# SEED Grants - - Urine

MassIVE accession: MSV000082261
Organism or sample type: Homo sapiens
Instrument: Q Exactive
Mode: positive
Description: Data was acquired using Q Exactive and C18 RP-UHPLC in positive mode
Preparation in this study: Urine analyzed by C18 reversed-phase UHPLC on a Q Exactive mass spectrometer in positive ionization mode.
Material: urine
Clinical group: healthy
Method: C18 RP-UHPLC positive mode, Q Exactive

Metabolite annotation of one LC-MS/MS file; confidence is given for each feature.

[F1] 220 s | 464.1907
m/z 112.0756 | intensity 4 | label C6H10NO+
m/z 137.0597 | intensity 14 | label C8H9O2+
m/z 137.0961 | intensity 7 | label C9H13O+
m/z 147.1170 | intensity 6 | label C11H15+
m/z 152.1068 | intensity 5 | label C9H14NO+
m/z 203.0701 | intensity 100 | label C12H11O3+
m/z 204.0739 | intensity 5
m/z 235.1691 | intensity 5 | label C15H23O2+
m/z 253.1793 | intensity 8 | label C15H25O3+
m/z 287.1247 | intensity 6
m/z 288.1587 | intensity 85 | label C17H22NO3+
m/z 289.1623 | intensity 7
m/z 464.1915 | intensity 10 | label precursor
-> C23H30NO9+; most likely C23H29NO9 as [M+H]+. No structure assigned. Class: Organooxygen compounds. Confidence 0.95.
Chance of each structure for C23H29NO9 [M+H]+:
  0.21 COc1cc(C=CC=CC(=O)N2CCCCC2)ccc1OC1OC(C(=O)O)C(O)C(O)C1O (in silico)
  0.03 COc1ccc(C=CC=CC(=O)N2CCCCC2)cc1OC1OC(C(=O)O)C(O)C(O)C1O (in silico)
  0.76 something else

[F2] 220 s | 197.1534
m/z 67.0545 | intensity 22 | label C5H7+
m/z 69.0702 | intensity 6 | label C5H9+
m/z 81.0700 | intensity 45 | label C6H9+
m/z 83.0857 | intensity 6 | label C6H11+
m/z 93.0700 | intensity 6 | label C7H9+
m/z 95.0855 | intensity 38 | label C7H11+
m/z 105.0698 | intensity 7 | label C8H9+ (C4H12O2 lost)
m/z 109.1014 | intensity 7 | label C8H13+ (C4H8O2 lost)
m/z 113.9638 | intensity 15
m/z 119.0855 | intensity 8 | label C9H11+ (C3H10O2 lost)
m/z 131.9740 | intensity 5
m/z 133.1015 | intensity 6 | label C10H13+ (C2H8O2 lost)
m/z 135.1169 | intensity 11 | label C10H15+ (C2H6O2 lost)
m/z 137.1325 | intensity 100 | label C10H17+ (C2H4O2 lost)
m/z 138.1355 | intensity 6
m/z 156.9696 | intensity 5
m/z 161.1325 | intensity 17 | label C12H17+ (2 H2O lost)
m/z 179.1430 | intensity 16 | label C12H19O+ (H2O lost)
-> The ion is C12H21O2+. Confidence 1.00.

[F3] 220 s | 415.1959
m/z 81.0700 | intensity 47 | label C6H9+
m/z 85.1013 | intensity 47 | label C6H13+
m/z 91.0541 | intensity 32 | label C7H7+
m/z 93.0699 | intensity 26 | label C7H9+
m/z 95.0855 | intensity 60 | label C7H11+
m/z 105.0699 | intensity 44 | label C8H9+
m/z 107.0491 | intensity 32 | label C7H7O+
m/z 107.0854 | intensity 28 | label C8H11+
m/z 109.1011 | intensity 30 | label C8H13+
m/z 113.0961 | intensity 73 | label C7H13O+
m/z 119.0856 | intensity 40 | label C9H11+
m/z 123.0804 | intensity 33 | label C8H11O+
m/z 133.1012 | intensity 29 | label C10H13+
m/z 161.1327 | intensity 48 | label C12H17+
m/z 175.1484 | intensity 39 | label C13H19+
m/z 203.1434 | intensity 32 | label C14H19O+
m/z 221.1540 | intensity 75 | label C14H21O2+
m/z 239.1642 | intensity 100 | label C14H23O3+
-> The ion is C20H31O9+. Confidence 1.00.

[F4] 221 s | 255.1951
m/z 71.0494 | intensity 45 | label C4H7O+
m/z 81.0700 | intensity 42 | label C6H9+
m/z 86.9876 | intensity 34
m/z 93.0698 | intensity 49 | label C7H9+
m/z 95.0855 | intensity 45 | label C7H11+
m/z 107.0855 | intensity 42 | label C8H11+
m/z 109.1011 | intensity 41 | label C8H13+
m/z 121.1011 | intensity 36 | label C9H13+
m/z 125.0958 | intensity 30 | label C8H13O+
m/z 133.1011 | intensity 31 | label C10H13+
m/z 147.1169 | intensity 40
m/z 149.1326 | intensity 100 | label C11H17+
m/z 159.1172 | intensity 33 | label C12H15+ (C3H12O3 lost)
m/z 173.1326 | intensity 31 | label C13H17+ (C2H10O3 lost)
m/z 177.0291 | intensity 30
m/z 192.1121 | intensity 57
m/z 219.1746 | intensity 32 | label C15H23O+ (2 H2O lost)
m/z 237.1846 | intensity 95 | label C15H25O2+ (H2O lost)
-> C15H27O3+; most likely C15H26O3 as [M+H]+. No structure assigned. Confidence 0.91.

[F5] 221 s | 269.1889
m/z 67.0546 | intensity 19 | label C5H7+
m/z 79.0544 | intensity 22 | label C6H7+
m/z 81.0700 | intensity 100 | label C6H9+
m/z 93.0698 | intensity 29 | label C7H9+
m/z 95.0854 | intensity 28 | label C7H11+
m/z 97.0647 | intensity 19 | label C6H9O+
m/z 105.0698 | intensity 24 | label C8H9+
m/z 107.0856 | intensity 23 | label C8H11+
m/z 119.0854 | intensity 17 | label C9H11+
m/z 131.0854 | intensity 18 | label C10H11+
m/z 133.1014 | intensity 19 | label C10H13+
m/z 145.1012 | intensity 27 | label C11H13+
m/z 149.0958 | intensity 19 | label C10H13O+
m/z 157.1014 | intensity 19 | label C12H13+
m/z 159.1170 | intensity 25 | label C12H15+
m/z 173.1322 | intensity 20 | label C13H17+ (C6H8O lost)
m/z 251.1806 | intensity 28
m/z 269.1895 | intensity 86 | label precursor
-> The ion is C19H25O+. May be an in-source fragment. Confidence 0.93.

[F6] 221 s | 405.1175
m/z 85.0285 | intensity 4 | label C4H5O2+
m/z 105.0335 | intensity 15 | label C7H5O+
m/z 133.1012 | intensity 5 | label C10H13+
m/z 151.0390 | intensity 33 | label C8H7O3+
m/z 229.0860 | intensity 100 | label C14H13O3+
m/z 230.0892 | intensity 7
-> C20H21O9+; most likely C20H20O9 as [M+H]+. No structure assigned. Confidence 0.99.
Chance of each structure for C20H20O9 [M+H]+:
  0.20 COc1ccc(C(=O)c2ccccc2)c(OC2OC(C(=O)O)C(O)C(O)C2O)c1 (in silico)
  0.80 something else

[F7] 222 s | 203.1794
m/z 69.0702 | intensity 10 | label C5H9+
m/z 81.0700 | intensity 31 | label C6H9+
m/z 93.0699 | intensity 11 | label C7H9+
m/z 95.0855 | intensity 47 | label C7H11+
m/z 105.0699 | intensity 59 | label C8H9+ (C7H14 lost)
m/z 107.0855 | intensity 29 | label C8H11+ (C7H12 lost)
m/z 109.1012 | intensity 42 | label C8H13+ (C7H10 lost)
m/z 119.0855 | intensity 69 | label C9H11+ (C6H12 lost)
m/z 121.1011 | intensity 17 | label C9H13+ (C6H10 lost)
m/z 123.1167 | intensity 10 | label C9H15+ (C6H8 lost)
m/z 126.0550 | intensity 7
m/z 133.1011 | intensity 39 | label C10H13+ (C5H10 lost)
m/z 138.0549 | intensity 29
m/z 144.0656 | intensity 7
m/z 147.1168 | intensity 73 | label C11H15+ (C4H8 lost)
m/z 161.1325 | intensity 25 | label C12H17+ (C3H6 lost)
m/z 175.1481 | intensity 12 | label C13H19+ (C2H4 lost)
m/z 203.1795 | intensity 100 | label precursor
-> The ion is C15H23+. Confidence 1.00.

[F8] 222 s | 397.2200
m/z 81.0700 | intensity 74 | label C6H9+
m/z 93.0699 | intensity 35 | label C7H9+
m/z 95.0855 | intensity 72 | label C7H11+
m/z 105.0699 | intensity 60 | label C8H9+
m/z 107.0855 | intensity 44 | label C8H11+
m/z 109.1012 | intensity 75 | label C8H13+
m/z 111.1168 | intensity 52 | label C8H15+
m/z 119.0855 | intensity 95 | label C9H11+
m/z 121.1011 | intensity 44 | label C9H13+
m/z 123.1168 | intensity 71 | label C9H15+
m/z 133.1011 | intensity 45 | label C10H13+
m/z 135.1168 | intensity 52 | label C10H15+
m/z 147.1168 | intensity 73 | label C11H15+
m/z 149.1325 | intensity 35 | label C11H17+
m/z 159.1169 | intensity 52 | label C12H15+
m/z 161.1324 | intensity 37 | label C12H17+
m/z 203.1795 | intensity 100 | label C15H23+
m/z 221.1901 | intensity 62 | label C15H25O+
-> The ion is C21H33O7+. Confidence 1.00.

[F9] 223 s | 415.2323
m/z 69.0702 | intensity 35 | label C5H9+
m/z 81.0700 | intensity 58 | label C6H9+
m/z 93.0699 | intensity 52 | label C7H9+
m/z 95.0855 | intensity 66 | label C7H11+
m/z 105.0699 | intensity 25 | label C8H9+
m/z 107.0855 | intensity 66 | label C8H11+
m/z 109.1012 | intensity 64 | label C8H13+
m/z 111.1168 | intensity 39 | label C8H15+
m/z 119.0856 | intensity 53 | label C9H11+
m/z 121.1012 | intensity 41 | label C9H13+
m/z 123.1168 | intensity 67 | label C9H15+
m/z 133.1011 | intensity 27 | label C10H13+
m/z 135.1168 | intensity 100 | label C10H15+
m/z 147.1168 | intensity 35 | label C11H15+
m/z 149.1325 | intensity 79 | label C11H17+
m/z 203.1795 | intensity 71 | label C15H23+
m/z 205.1953 | intensity 24 | label C15H25+
m/z 221.1901 | intensity 69 | label C15H25O+
-> The ion is C21H35O8+. Confidence 0.99.

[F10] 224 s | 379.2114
m/z 81.0700 | intensity 59 | label C6H9+
m/z 93.0701 | intensity 38 | label C7H9+
m/z 95.0855 | intensity 65 | label C7H11+
m/z 105.0699 | intensity 48 | label C8H9+
m/z 107.0855 | intensity 47 | label C8H11+
m/z 109.1011 | intensity 66 | label C8H13+
m/z 119.0855 | intensity 100 | label C9H11+
m/z 121.1011 | intensity 39 | label C9H13+
m/z 123.1170 | intensity 72 | label C9H15+
m/z 127.1119 | intensity 50 | label C8H15O+
m/z 133.1011 | intensity 39 | label C10H13+
m/z 145.1010 | intensity 60 | label C11H13+
m/z 147.1167 | intensity 54 | label C11H15+
m/z 157.1015 | intensity 41 | label C12H13+
m/z 159.1166 | intensity 50 | label C12H15+
m/z 201.1632 | intensity 34 | label C15H21+
m/z 203.1796 | intensity 43 | label C15H23+
m/z 379.2111 | intensity 46 | label precursor
-> The ion is C21H31O6+. Confidence 1.00.

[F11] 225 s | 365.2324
m/z 75.0266 | intensity 31
m/z 81.0700 | intensity 31 | label C6H9+
m/z 85.0285 | intensity 53 | label C4H5O2+
m/z 93.0699 | intensity 12 | label C7H9+
m/z 95.0856 | intensity 26 | label C7H11+
m/z 107.0855 | intensity 35 | label C8H11+
m/z 119.0853 | intensity 13 | label C9H11+
m/z 121.1013 | intensity 14 | label C9H13+
m/z 122.0269 | intensity 15
m/z 135.1168 | intensity 12 | label C10H15+
m/z 147.1168 | intensity 13 | label C11H15+
m/z 149.1323 | intensity 16 | label C11H17+
m/z 189.0901 | intensity 14 | label C12H13O2+
m/z 225.1640 | intensity 14
m/z 299.2005 | intensity 15 | label C20H27O2+ (CH6O3 lost)
m/z 311.2010 | intensity 35 | label C21H27O2+ (3 H2O lost)
m/z 329.2099 | intensity 100 | label C21H29O3+ (2 H2O lost)
m/z 347.2227 | intensity 65 | label C21H31O4+ (H2O lost)
-> The ion is C21H33O5+. Class: Steroids and steroid derivatives. Confidence 1.00.

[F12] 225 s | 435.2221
m/z 71.0858 | intensity 21 | label C5H11+
m/z 81.0701 | intensity 11 | label C6H9+
m/z 85.1013 | intensity 24 | label C6H13+
m/z 93.0699 | intensity 11 | label C7H9+
m/z 95.0855 | intensity 16 | label C7H11+
m/z 99.0804 | intensity 30 | label C6H11O+
m/z 107.0855 | intensity 11 | label C8H11+
m/z 113.0961 | intensity 44 | label C7H13O+
m/z 121.1012 | intensity 13 | label C9H13+
m/z 139.1117 | intensity 38 | label C9H15O+
m/z 141.0182 | intensity 13 | label C6H5O4+
m/z 149.0961 | intensity 10 | label C10H13O+
m/z 163.1482 | intensity 13 | label C12H19+
m/z 181.0861 | intensity 12 | label C10H13O3+
m/z 187.1481 | intensity 16 | label C14H19+
m/z 205.1588 | intensity 32 | label C14H21O+
m/z 223.1694 | intensity 100 | label C14H23O2+
m/z 241.1799 | intensity 11 | label C14H25O3+
-> C20H35O10+; most likely C20H34O10 as [M+H]+. No structure assigned. Class: Fatty Acyls. Confidence 0.92.

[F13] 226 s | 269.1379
m/z 79.0545 | intensity 21 | label C6H7+
m/z 81.0700 | intensity 23 | label C6H9+
m/z 91.0543 | intensity 25 | label C7H7+
m/z 93.0699 | intensity 26 | label C7H9+
m/z 95.0856 | intensity 22 | label C7H11+
m/z 107.0490 | intensity 33 | label C7H7O+
m/z 111.0441 | intensity 42 | label C6H7O2+
m/z 129.0546 | intensity 100 | label C6H9O3+
m/z 130.0500 | intensity 35
m/z 131.0855 | intensity 27 | label C10H11+
m/z 133.0647 | intensity 31 | label C9H9O+
m/z 145.1013 | intensity 46 | label C11H13+
m/z 173.0961 | intensity 29 | label C12H13O+ (C2H8O4 lost)
m/z 187.1120 | intensity 24 | label C13H15O+ (CH6O4 lost)
m/z 191.1069 | intensity 43 | label C12H15O2+ (C2H6O3 lost)
m/z 215.1070 | intensity 32 | label C14H15O2+ (3 H2O lost)
m/z 233.1169 | intensity 51 | label C14H17O3+ (2 H2O lost)
m/z 251.1281 | intensity 21 | label C14H19O4+ (H2O lost)
-> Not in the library, but it fragments like Verrucarol (CC1=CC2OC3CC(O)C(C)(C2(CO)CC1)C31CO1) offset by +1.9793 = +O -CH2. Ion C14H21O5+, neutral C14H20O5. The link is tentative.

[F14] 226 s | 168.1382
m/z 67.0545 | intensity 5 | label C5H7+
m/z 69.0702 | intensity 6 | label C5H9+ (C5H9NO lost)
m/z 81.0701 | intensity 7 | label C6H9+ (C4H9NO lost)
m/z 83.0493 | intensity 3 | label C5H7O+ (C5H11N lost)
m/z 84.0445 | intensity 33 | label C4H6NO+ (C6H12 lost)
m/z 84.9599 | intensity 7
m/z 93.0699 | intensity 3 | label C7H9+ (C3H9NO lost)
m/z 98.0601 | intensity 8 | label C5H8NO+ (C5H10 lost)
m/z 105.0700 | intensity 3 | label C8H9+ (C2H9NO lost)
m/z 107.0856 | intensity 6 | label C8H11+ (C2H7NO lost)
m/z 109.0648 | intensity 3 | label C7H9O+ (C3H9N lost)
m/z 109.1012 | intensity 11 | label C8H13+ (C2H5NO lost)
m/z 123.0804 | intensity 3 | label C8H11O+ (C2H7N lost)
m/z 123.1168 | intensity 3 | label C9H15+ (CH3NO lost)
m/z 124.0504 | intensity 3
m/z 126.0551 | intensity 3
m/z 133.1014 | intensity 3 | label C10H13+ (H2O + NH3 lost)
m/z 168.1383 | intensity 100 | label precursor
-> The ion is C10H18NO+. Confidence 1.00.
Chance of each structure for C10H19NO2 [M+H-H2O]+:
  0.10 Atagabalin, CC1CC(CN)(CC(=O)O)CC1C
  0.90 something else

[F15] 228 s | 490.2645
m/z 60.0812 | intensity 7 | label C3H10N+
m/z 69.0701 | intensity 6 | label C5H9+
m/z 85.0285 | intensity 100 | label C4H5O2+
m/z 121.1011 | intensity 6 | label C9H13+
m/z 135.1170 | intensity 5 | label C10H15+
m/z 144.1019 | intensity 4 | label C7H14NO2+
m/z 153.1273 | intensity 13 | label C10H17O+
m/z 157.0497 | intensity 8 | label C7H9O4+
m/z 171.1381 | intensity 4 | label C10H19O2+
m/z 235.1695 | intensity 6 | label C15H23O2+
m/z 255.1589 | intensity 29 | label C14H23O4+
m/z 314.1768 | intensity 10
m/z 314.2317 | intensity 82 | label C17H32NO4+
m/z 315.2349 | intensity 7
m/z 490.2665 | intensity 19 | label precursor
-> The ion is C23H40NO10+. Class: Fatty Acyls. Confidence 0.94.

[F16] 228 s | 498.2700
m/z 81.0700 | intensity 15 | label C6H9+
m/z 97.0648 | intensity 13 | label C6H9O+
m/z 105.0699 | intensity 23 | label C8H9+
m/z 107.0855 | intensity 14 | label C8H11+
m/z 131.0855 | intensity 18 | label C10H11+
m/z 133.1010 | intensity 9 | label C10H13+
m/z 151.1117 | intensity 23 | label C10H15O+
m/z 155.0855 | intensity 8 | label C12H11+
m/z 157.1012 | intensity 10 | label C12H13+
m/z 159.1166 | intensity 11 | label C12H15+
m/z 173.1323 | intensity 14 | label C13H17+
m/z 209.1329 | intensity 6 | label C16H17+
m/z 211.1483 | intensity 6 | label C16H19+
m/z 251.1792 | intensity 32 | label C19H23+
m/z 269.1896 | intensity 100 | label C19H25O+
m/z 270.1938 | intensity 8
m/z 287.2000 | intensity 82 | label C19H27O2+
m/z 323.1823 | intensity 7
-> C25H40NO9+; most likely C25H36O9 as [M+NH4]+. No structure assigned. Class: Steroids and steroid derivatives. Confidence 0.98.

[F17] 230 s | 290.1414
m/z 67.0546 | intensity 35 | label C5H7+
m/z 69.0702 | intensity 9 | label C5H9+
m/z 77.0058 | intensity 11 | label C2H5OS+
m/z 81.0700 | intensity 79 | label C6H9+
m/z 88.0394 | intensity 12 | label C3H6NO2+
m/z 93.0699 | intensity 10 | label C7H9+
m/z 94.0321 | intensity 10 | label C2H8NOS+
m/z 95.0855 | intensity 10 | label C7H11+
m/z 109.1011 | intensity 10 | label C8H13+
m/z 121.1011 | intensity 11 | label C9H13+
m/z 123.1168 | intensity 100 | label C9H15+
m/z 132.0113 | intensity 12 | label C4H6NO2S+
m/z 151.1118 | intensity 14 | label C10H15O+
m/z 155.0889 | intensity 19 | label C9H15S+
m/z 169.1223 | intensity 14 | label C10H17O2+
m/z 244.1365 | intensity 22 | label C12H22NO2S+ (CH2O2 lost)
m/z 272.1312 | intensity 18 | label C13H22NO3S+ (H2O lost)
m/z 290.1417 | intensity 12 | label precursor
-> C13H24NO4S+; most likely C13H23NO4S as [M+H]+. No structure assigned. Class: Carboxylic acids and derivatives. Confidence 0.81.

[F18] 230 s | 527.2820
m/z 61.0401 | intensity 9
m/z 93.0698 | intensity 5 | label C7H9+
m/z 95.0855 | intensity 6 | label C7H11+
m/z 119.0855 | intensity 5 | label C9H11+
m/z 135.1167 | intensity 7 | label C10H15+
m/z 141.0182 | intensity 23 | label C6H5O4+
m/z 147.1168 | intensity 5 | label C11H15+
m/z 149.1326 | intensity 7 | label C11H17+
m/z 159.1170 | intensity 7 | label C12H15+
m/z 253.1953 | intensity 5 | label C19H25+
m/z 255.2108 | intensity 10 | label C19H27+
m/z 279.2101 | intensity 9 | label C21H27+
m/z 297.2207 | intensity 21 | label C21H29O+
m/z 315.2315 | intensity 22 | label C21H31O2+
m/z 333.2422 | intensity 100 | label C21H33O3+
m/z 334.2450 | intensity 10
m/z 351.2139 | intensity 6
m/z 351.2534 | intensity 13 | label C21H35O4+
-> C27H43O10+; most likely C27H42O10 as [M+H]+. No structure assigned. Class: Steroids and steroid derivatives. Confidence 0.94.
Chance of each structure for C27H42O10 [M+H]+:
  0.08 CC12CC(=O)C3C(CCC4CC(OC5OC(C(=O)O)C(O)C(O)C5O)CCC43C)C1CCC2C(O)CO
  0.04 CC12CCC(O)CC1CCC1C2CCC2(C)C1CCC2(O)C(=O)COC1OC(C(=O)O)C(O)C(O)C1O
  0.88 something else

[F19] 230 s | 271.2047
m/z 81.0701 | intensity 11 | label C6H9+
m/z 95.0854 | intensity 9 | label C7H11+
m/z 97.0649 | intensity 13 | label C6H9O+
m/z 107.0856 | intensity 9 | label C8H11+
m/z 119.0855 | intensity 9 | label C9H11+
m/z 133.1011 | intensity 12 | label C10H13+
m/z 135.1165 | intensity 8 | label C10H15+
m/z 145.1012 | intensity 17 | label C11H13+
m/z 147.1169 | intensity 13 | label C11H15+
m/z 157.1014 | intensity 10 | label C12H13+
m/z 159.1170 | intensity 19 | label C12H15+
m/z 161.1325 | intensity 9 | label C12H17+
m/z 171.1168 | intensity 14 | label C13H15+
m/z 197.1322 | intensity 9 | label C15H17+ (C4H10O lost)
m/z 211.1485 | intensity 10 | label C16H19+ (C3H8O lost)
m/z 213.1638 | intensity 18 | label C16H21+ (C3H6O lost)
m/z 253.1951 | intensity 54 | label C19H25+ (H2O lost)
m/z 271.2054 | intensity 100 | label precursor
-> The ion is C19H27O+. Class: Steroids and steroid derivatives. Confidence 1.00.

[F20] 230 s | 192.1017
m/z 61.0401 | intensity 13
m/z 89.9637 | intensity 6
m/z 95.0855 | intensity 5 | label C7H11+ (C4H3NO2 lost)
m/z 105.0697 | intensity 21 | label C8H9+ (C3H5NO2 lost)
m/z 128.1070 | intensity 6
m/z 131.0854 | intensity 15 | label C10H11+ (CH3NO2 lost)
m/z 133.0647 | intensity 100 | label C9H9O+ (C2H5NO lost)
m/z 133.1013 | intensity 7 | label C10H13+ (CHNO2 lost)
m/z 141.0248 | intensity 20
m/z 145.1012 | intensity 5
m/z 146.0600 | intensity 20 | label C9H8NO+ (C2H6O lost)
m/z 146.0963 | intensity 96 | label C10H12N+ (CH2O2 lost)
m/z 147.1171 | intensity 6
m/z 149.9721 | intensity 14
m/z 150.9358 | intensity 25
m/z 168.9464 | intensity 46
m/z 169.0197 | intensity 15
m/z 192.1007 | intensity 43 | label precursor
-> The ion is C11H14NO2+. Confidence 0.99.

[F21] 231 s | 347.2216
m/z 81.0700 | intensity 7 | label C6H9+
m/z 93.0698 | intensity 11 | label C7H9+
m/z 95.0855 | intensity 9 | label C7H11+
m/z 107.0855 | intensity 8 | label C8H11+
m/z 121.1011 | intensity 7 | label C9H13+
m/z 135.1168 | intensity 7 | label C10H15+
m/z 147.1167 | intensity 9 | label C11H15+
m/z 149.1325 | intensity 38 | label C11H17+
m/z 161.0959 | intensity 8 | label C11H13O+
m/z 225.1640 | intensity 12 | label C17H21+
m/z 243.1742 | intensity 16 | label C17H23O+
m/z 269.1897 | intensity 13 | label C19H25O+ (C2H6O3 lost)
m/z 293.1903 | intensity 8 | label C21H25O+ (3 H2O lost)
m/z 299.1992 | intensity 9 | label C20H27O2+ (CH4O2 lost)
m/z 311.1997 | intensity 21 | label C21H27O2+ (2 H2O lost)
m/z 329.2108 | intensity 42 | label C21H29O3+ (H2O lost)
m/z 330.2141 | intensity 7
m/z 347.2219 | intensity 100 | label precursor
-> The ion is C21H31O4+. Class: Steroids and steroid derivatives. Confidence 1.00.

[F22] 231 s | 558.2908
m/z 85.0285 | intensity 10 | label C4H5O2+
m/z 141.0184 | intensity 12 | label C6H5O4+
m/z 149.1324 | intensity 11 | label C11H17+
m/z 182.0495 | intensity 22
m/z 194.0495 | intensity 11
m/z 243.1741 | intensity 6 | label C17H23O+
m/z 250.1119 | intensity 42
m/z 269.1902 | intensity 12 | label C19H25O+
m/z 271.2043 | intensity 6
m/z 293.1892 | intensity 6 | label C21H25O+
m/z 299.2008 | intensity 11 | label C20H27O2+
m/z 311.1992 | intensity 23
m/z 317.2112 | intensity 10 | label C20H29O3+
m/z 329.2109 | intensity 71 | label C21H29O3+
m/z 330.2151 | intensity 7
m/z 347.2220 | intensity 100 | label C21H31O4+
m/z 348.2261 | intensity 9
m/z 365.2328 | intensity 34 | label C21H33O5+
-> C27H44NO11+; most likely C27H40O11 as [M+NH4]+. No structure assigned. Class: Steroids and steroid derivatives. Confidence 0.98.
Chance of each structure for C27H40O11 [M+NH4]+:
  0.30 CC12CCC(OC3OC(C(=O)O)C(O)C(O)C3O)CC1CCC1C2C(=O)CC2(C)C1CCC2(O)C(=O)CO
  0.19 CC12CCC(O)CC1CCC1C2C(=O)CC2(C)C1CCC2(O)C(=O)COC1OC(C(=O)O)C(O)C(O)C1O
  0.51 something else

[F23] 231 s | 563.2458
m/z 85.0286 | intensity 18 | label C4H5O2+
m/z 119.0854 | intensity 5 | label C9H11+
m/z 181.0108 | intensity 5 | label C6H6NaO5+
m/z 199.0211 | intensity 30 | label C6H8NaO6+
m/z 274.1450 | intensity 4
m/z 387.2147 | intensity 100 | label C21H32NaO5+
m/z 388.2198 | intensity 4
m/z 428.1953 | intensity 4
m/z 563.2466 | intensity 19 | label precursor
-> C27H40NaO11+; most likely C27H40O11 as [M+Na]+. No structure assigned. Confidence 0.95.
Chance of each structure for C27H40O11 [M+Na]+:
  0.16 Tetrahydroaldosterone-3-glucuronide, CC12CCC(OC3OC(C(=O)O)C(O)C(O)C3O)CC1CCC1C2C2CC3(C(O)O2)C(C(=O)CO)CCC13
  0.12 CC12CCC(O)CC1CCC1C2C(=O)CC2(C)C1CCC2(O)C(=O)COC1OC(C(=O)O)C(O)C(O)C1O
  0.72 something else

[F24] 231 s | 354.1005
m/z 84.0809 | intensity 5 | label C5H10N+
m/z 86.0965 | intensity 17 | label C5H12N+
m/z 112.0757 | intensity 9 | label C6H10NO+
m/z 123.0440 | intensity 8 | label C7H7O2+
m/z 147.0441 | intensity 6 | label C9H7O2+
m/z 152.1070 | intensity 7 | label C9H14NO+
m/z 161.0598 | intensity 9 | label C10H9O2+
m/z 171.0439 | intensity 5 | label C11H7O2+
m/z 189.0546 | intensity 78 | label C11H9O3+
m/z 190.0582 | intensity 4
m/z 274.1435 | intensity 100 | label C16H20NO3+ (SO3 lost)
m/z 275.1468 | intensity 9
m/z 354.1007 | intensity 36 | label precursor
-> C16H20NO6S+; most likely C16H19NO6S as [M+H]+. No structure assigned. Confidence 0.99.
Chance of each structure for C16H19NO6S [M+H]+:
  0.08 O=C(C=CC=Cc1ccc(O)c(OS(=O)(=O)O)c1)N1CCCCC1 (in silico)
  0.07 O=C(C=CC=Cc1ccc(OS(=O)(=O)O)c(O)c1)N1CCCCC1 (in silico)
  0.85 something else

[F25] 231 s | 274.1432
m/z 69.0702 | intensity 6 | label C5H9+
m/z 84.0809 | intensity 4 | label C5H10N+
m/z 86.0965 | intensity 18 | label C5H12N+
m/z 112.0757 | intensity 9 | label C6H10NO+
m/z 123.0440 | intensity 13 | label C7H7O2+
m/z 133.0648 | intensity 5 | label C9H9O+
m/z 147.0441 | intensity 9 | label C9H7O2+
m/z 152.1070 | intensity 9 | label C9H14NO+
m/z 161.0598 | intensity 12 | label C10H9O2+
m/z 171.0440 | intensity 8 | label C11H7O2+
m/z 189.0546 | intensity 100 | label C11H9O3+ (C5H11N lost)
m/z 190.0579 | intensity 5
m/z 238.2165 | intensity 5
m/z 256.2272 | intensity 6
m/z 274.1435 | intensity 96 | label precursor
-> The ion is C16H20NO3+. Class: Piperidines. Confidence 1.00.

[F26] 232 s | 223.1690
m/z 67.0545 | intensity 50 | label C5H7+
m/z 71.0858 | intensity 71 | label C5H11+
m/z 79.0543 | intensity 47 | label C6H7+
m/z 81.0700 | intensity 57 | label C6H9+
m/z 85.1013 | intensity 48 | label C6H13+
m/z 91.0542 | intensity 100 | label C7H7+
m/z 93.0699 | intensity 90 | label C7H9+
m/z 95.0855 | intensity 67 | label C7H11+
m/z 99.0805 | intensity 68 | label C6H11O+
m/z 107.0855 | intensity 66 | label C8H11+
m/z 109.1012 | intensity 47 | label C8H13+
m/z 119.0855 | intensity 98 | label C9H11+
m/z 121.1012 | intensity 69 | label C9H13+
m/z 147.0806 | intensity 53
m/z 163.0025 | intensity 47
m/z 163.1483 | intensity 60 | label C12H19+ (C2H4O2 lost)
m/z 205.1587 | intensity 66 | label C14H21O+ (H2O lost)
m/z 223.1687 | intensity 63 | label precursor
-> The ion is C14H23O2+. Confidence 1.00.

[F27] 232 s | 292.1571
m/z 69.0702 | intensity 60 | label C5H9+
m/z 81.0700 | intensity 14 | label C6H9+
m/z 83.0856 | intensity 12 | label C6H11+
m/z 93.0699 | intensity 16 | label C7H9+
m/z 95.0855 | intensity 14 | label C7H11+
m/z 97.0648 | intensity 19 | label C6H9O+
m/z 107.0855 | intensity 19 | label C8H11+
m/z 109.1012 | intensity 8 | label C8H13+
m/z 111.1168 | intensity 14 | label C8H15+
m/z 122.0270 | intensity 34 | label C3H8NO2S+
m/z 130.0499 | intensity 17 | label C5H8NO3+
m/z 135.1168 | intensity 68 | label C10H15+
m/z 143.0887 | intensity 24 | label C8H15S+
m/z 153.1274 | intensity 100 | label C10H17O+
m/z 164.0376 | intensity 13 | label C5H10NO3S+
m/z 171.1379 | intensity 23 | label C10H19O2+
m/z 187.1150 | intensity 10 | label C10H19OS+
m/z 275.1307 | intensity 34 | label C13H23O4S+ (NH3 lost)
-> The ion is C13H26NO4S+. Class: Carboxylic acids and derivatives. Confidence 0.99.

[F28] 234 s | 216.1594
m/z 71.0858 | intensity 19 | label C5H11+
m/z 72.0810 | intensity 100 | label C4H10N+
m/z 81.0701 | intensity 6 | label C6H9+
m/z 89.9637 | intensity 4
m/z 95.0853 | intensity 6 | label C7H11+
m/z 99.0805 | intensity 12 | label C6H11O+
m/z 118.0862 | intensity 55 | label C5H12NO2+ (C6H10O lost)
m/z 137.1324 | intensity 4 | label C10H17+ (CH5NO3 lost)
m/z 149.9959 | intensity 6
m/z 161.1327 | intensity 5
m/z 170.1543 | intensity 5 | label C10H20NO+ (CH2O2 lost)
-> C11H22NO3+; most likely C11H21NO3 as [M+H]+. No structure assigned. Class: Carboxylic acids and derivatives. Confidence 0.96.

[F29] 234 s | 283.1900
m/z 81.0700 | intensity 12 | label C6H9+
m/z 89.0598 | intensity 11
m/z 93.0698 | intensity 11 | label C7H9+
m/z 95.0855 | intensity 12 | label C7H11+
m/z 107.0856 | intensity 17 | label C8H11+
m/z 121.1012 | intensity 15 | label C9H13+
m/z 133.1012 | intensity 12 | label C10H13+
m/z 135.0804 | intensity 10 | label C9H11O+
m/z 145.1011 | intensity 17 | label C11H13+
m/z 149.0960 | intensity 10 | label C10H13O+
m/z 159.1166 | intensity 12
m/z 165.0549 | intensity 20
m/z 191.1062 | intensity 11
m/z 205.1586 | intensity 40 | label C14H21O+ (C2H6O3 lost)
m/z 207.1017 | intensity 60
m/z 219.1744 | intensity 43 | label C15H23O+ (CH2O2 + H2O lost)
m/z 247.1692 | intensity 43 | label C16H23O2+ (2 H2O lost)
m/z 265.1792 | intensity 100 | label C16H25O3+ (H2O lost)
-> The ion is C16H27O4+. Confidence 1.00.
